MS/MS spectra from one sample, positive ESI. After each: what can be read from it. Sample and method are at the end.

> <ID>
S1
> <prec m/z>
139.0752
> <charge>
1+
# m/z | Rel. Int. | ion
55.018 | 100 | C3H3O+
55.055 | 9 | C4H7+
56.965 | 29 | 
67.055 | 3 | 
69.070 | 5 | C5H9+
74.097 | 5 | 
83.086 | 8 | C6H11+
91.054 | 4 | C7H7+
93.070 | 11 | C7H9+
95.049 | 3 | 
97.065 | 5 | C6H9O+
111.080 | 34 | C7H11O+
116.965 | 3 | 
139.075 | 9 | C8H11O2+ precursor
Result: Ion formula C8H11O2+; adduct and structure open. Retention 3.4 min.

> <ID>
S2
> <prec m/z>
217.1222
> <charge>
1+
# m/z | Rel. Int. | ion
79.054 | 14 | C6H7+
83.049 | 14 | C5H7O+
91.054 | 46 | C7H7+
105.070 | 26 | C8H9+
129.070 | 18 | C10H9+
133.065 | 25 | C9H9O+
143.086 | 18 | C11H11+
145.101 | 12 | C11H13+
157.101 | 41 | C12H13+
171.117 | 38 | C13H15+
175.112 | 46 | C12H15O+
189.127 | 16 | C13H17O+
199.112 | 24 | C14H15O+
217.122 | 100 | C14H17O2+ precursor
Result: Ion formula C14H17O2+; adduct and structure open. Retention 3.4 min.

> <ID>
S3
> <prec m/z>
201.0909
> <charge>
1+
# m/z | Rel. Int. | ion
117.070 | 15 | C9H9+
129.070 | 10 | C10H9+
131.085 | 11 | C10H11+
142.078 | 9 | 
145.065 | 8 | C10H9O+
145.101 | 95 | C11H13+
155.085 | 13 | C12H11+
157.065 | 8 | C11H9O+
157.101 | 19 | C12H13+
159.117 | 13 | 
173.060 | 13 | C11H9O2+
173.096 | 23 | C12H13O+
173.132 | 9 | 
201.091 | 100 | C13H13O2+ precursor
Result: Ion formula C13H13O2+; adduct and structure open. Retention 3.5 min.

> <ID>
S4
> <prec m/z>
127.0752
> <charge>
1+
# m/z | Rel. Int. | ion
53.039 | 2 | C4H5+
69.034 | 3 | C4H5O+
71.049 | 3 | C4H7O+
79.054 | 5 | C6H7+
81.034 | 3 | C5H5O+
81.070 | 29 | C6H9+
82.073 | 1 | 
84.960 | 4 | 
85.028 | 1 | C4H5O2+
85.065 | 2 | C5H9O+
99.080 | 4 | C6H11O+
109.028 | 3 | 
109.065 | 26 | C7H9O+
127.075 | 100 | C7H11O2+ precursor
Result: Ion formula C7H11O2+; adduct and structure open. Retention 3.5 min.

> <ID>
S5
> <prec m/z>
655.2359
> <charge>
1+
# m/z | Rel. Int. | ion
177.054 | 4 | 
205.047 | 100 | C9H10NaO4+
206.050 | 10 | 
218.055 | 12 | C10H11NaO4+•
219.063 | 2 | 
232.070 | 23 | C11H13NaO4+•
233.074 | 2 | 
245.078 | 7 | C12H14NaO4+
249.074 | 6 | C11H14NaO5+
415.136 | 20 | C20H24NaO8+
416.140 | 2 | 
429.152 | 20 | C21H26NaO8+
430.155 | 3 | 
655.235 | 18 | C32H40NaO13+ precursor
Result: Likely formula C32H40O13 ([M+Na]+, ion C32H40NaO13+). Retention 3.5 min.
Chance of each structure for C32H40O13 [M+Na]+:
- COc1cc(C(O)C(CO)Oc2c(OC)cc(C(O)C(CO)Oc3c(OC)cc(C=CCO)cc3OC)cc2OC)ccc1O (in silico) (0.08)
- COc1cc(C(O)C(CO)Oc2c(OC)cc(C=CCO)cc2OC)ccc1OC(CO)C(O)c1cc(OC)c(O)c(OC)c1 (in silico) (0.03)
- not listed (0.89)

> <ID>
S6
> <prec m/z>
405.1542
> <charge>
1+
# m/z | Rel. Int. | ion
91.054 | 23 | C7H7+
105.034 | 21 | C7H5O+
119.049 | 75 | C8H7O+
137.060 | 28 | C8H9O2+
147.044 | 25 | C9H7O2+
151.075 | 54 | C9H11O2+
165.055 | 27 | C9H9O3+
179.070 | 27 | C10H11O3+
180.078 | 21 | C10H12O3+•
181.049 | 100 | C9H9O4+
187.075 | 18 | C12H11O2+
208.073 | 61 | C11H12O4+•
225.075 | 20 | C11H13O5+
226.083 | 23 | C11H14O5+•
Result: Likely formula C21H24O8 ([M+H]+, ion C21H25O8+). Retention 3.5 min.
Chance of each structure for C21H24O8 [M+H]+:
- COc1cc(C=CCO)ccc1OC(CO)C(=O)c1cc(OC)c(O)c(OC)c1 (in silico) (0.14)
- not listed (0.86)

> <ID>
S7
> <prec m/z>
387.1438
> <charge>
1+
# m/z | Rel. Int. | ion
131.049 | 13 | C9H7O+
137.060 | 100 | C8H9O2+
151.039 | 55 | C8H7O3+
163.075 | 11 | C10H11O2+
167.070 | 29 | C9H11O3+
173.060 | 8 | C11H9O2+
177.055 | 6 | C10H9O3+
181.049 | 77 | C9H9O4+
191.070 | 66 | C11H11O3+
201.054 | 7 | C12H9O3+
203.070 | 21 | C12H11O3+
307.096 | 12 | C19H15O4+
357.133 | 9 | C20H21O6+
387.144 | 24 | C21H23O7+ precursor
Result: Ion formula C21H23O7+; adduct and structure open. Retention 3.5 min.

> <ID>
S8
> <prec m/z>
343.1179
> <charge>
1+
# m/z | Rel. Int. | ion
137.060 | 76 | C8H9O2+
151.039 | 79 | C8H7O3+
161.060 | 30 | C10H9O2+
181.050 | 30 | C9H9O4+
191.070 | 31 | C11H11O3+
205.066 | 17 | 
219.065 | 28 | C12H11O4+
233.060 | 25 | C16H9O2+
237.091 | 18 | C16H13O2+
265.086 | 42 | C17H13O3+
297.111 | 26 | 
307.096 | 100 | C19H15O4+
325.106 | 20 | C19H17O5+
343.117 | 33 | C19H19O6+ precursor
Result: Ion formula C19H19O6+; adduct and structure open. Retention 3.5 min.

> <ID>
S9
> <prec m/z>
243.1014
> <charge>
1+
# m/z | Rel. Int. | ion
121.065 | 7 | C8H9O+
143.085 | 8 | C11H11+
153.070 | 7 | C12H9+
165.070 | 19 | C13H9+
166.078 | 73 | C13H10+•
171.117 | 12 | C13H15+
179.085 | 7 | C14H11+
181.101 | 54 | C14H13+
184.088 | 11 | C13H12O+•
197.096 | 5 | C14H13O+
199.112 | 49 | C14H15O+
215.107 | 6 | C14H15O2+
225.091 | 33 | C15H13O2+
243.101 | 100 | C15H15O3+ precursor
Result: Ion formula C15H15O3+; adduct and structure open. Likely class: Benzene and substituted derivatives. Retention 3.5 min.

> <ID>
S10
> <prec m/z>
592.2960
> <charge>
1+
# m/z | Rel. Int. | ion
85.028 | 28 | C4H5O2+
109.101 | 13 | C8H13+
177.054 | 26 | C10H9O3+
187.148 | 41 | C14H19+
205.047 | 18 | 
233.153 | 100 | C15H21O2+
301.107 | 18 | C17H17O5+
313.071 | 15 | C17H13O6+
331.080 | 18 | 
343.082 | 39 | 
367.081 | 19 | 
393.098 | 25 | 
411.108 | 40 | 
447.127 | 14 | 
Result: Likely formula C27H42O13 ([M+NH4]+, ion C27H46NO13+). Retention 3.5 min.

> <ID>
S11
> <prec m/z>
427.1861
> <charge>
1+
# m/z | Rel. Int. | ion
72.081 | 5 | C4H10N+
89.107 | 7 | C4H13N2+
117.033 | 2 | 
145.028 | 23 | C9H5O2+
163.039 | 24 | C9H7O3+
167.070 | 2 | 
177.055 | 100 | C10H9O3+
178.058 | 5 | 
202.060 | 3 | 
234.113 | 4 | 
248.128 | 5 | C14H18NO3+
251.139 | 12 | C13H19N2O3+
265.154 | 32 | C14H21N2O3+
266.158 | 2 | 
Result: Likely formula C23H26N2O6 ([M+H]+, ion C23H27N2O6+). Likely class: Phenols. Retention 3.5 min.
Chance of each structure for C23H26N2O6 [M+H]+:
- COc1cc(C=CC(=O)NCCCCNC(=O)C=Cc2ccc(O)c(O)c2)ccc1O (in silico) (0.20)
- not listed (0.80)

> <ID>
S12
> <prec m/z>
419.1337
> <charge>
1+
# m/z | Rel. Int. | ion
137.060 | 15 | C8H9O2+
153.055 | 18 | C8H9O3+
155.070 | 9 | C8H11O3+
165.055 | 30 | C9H9O3+
167.070 | 10 | C9H11O3+
177.055 | 9 | C10H9O3+
180.078 | 24 | C10H12O3+•
181.049 | 62 | C9H9O4+
193.049 | 25 | C10H9O4+
207.065 | 23 | C11H11O4+
208.073 | 100 | C11H12O4+•
219.064 | 13 | 
225.076 | 25 | C11H13O5+
226.083 | 46 | C11H14O5+•
Result: Likely formula C21H22O9 ([M+H]+, ion C21H23O9+). Likely class: Organooxygen compounds. Retention 3.5 min.
Chance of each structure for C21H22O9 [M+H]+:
- COc1cc(C=CC(=O)O)ccc1OC(CO)C(=O)c1cc(OC)c(O)c(OC)c1 (in silico) (0.15)
- not listed (0.85)

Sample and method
Source given for the study: C57BL/6N
Acquired on: Q Exactive
Method: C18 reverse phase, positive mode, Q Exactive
Time: pre sleep deprivation
Latitude and longitude as deposited: 42.06 N, 87.67 W
Extract: methanol-water (1:1)
Material: rodent bedding
Data set: ONR Primary - Stool
Tags: sleep, GNPS, ONR, Stool, Metabolomics
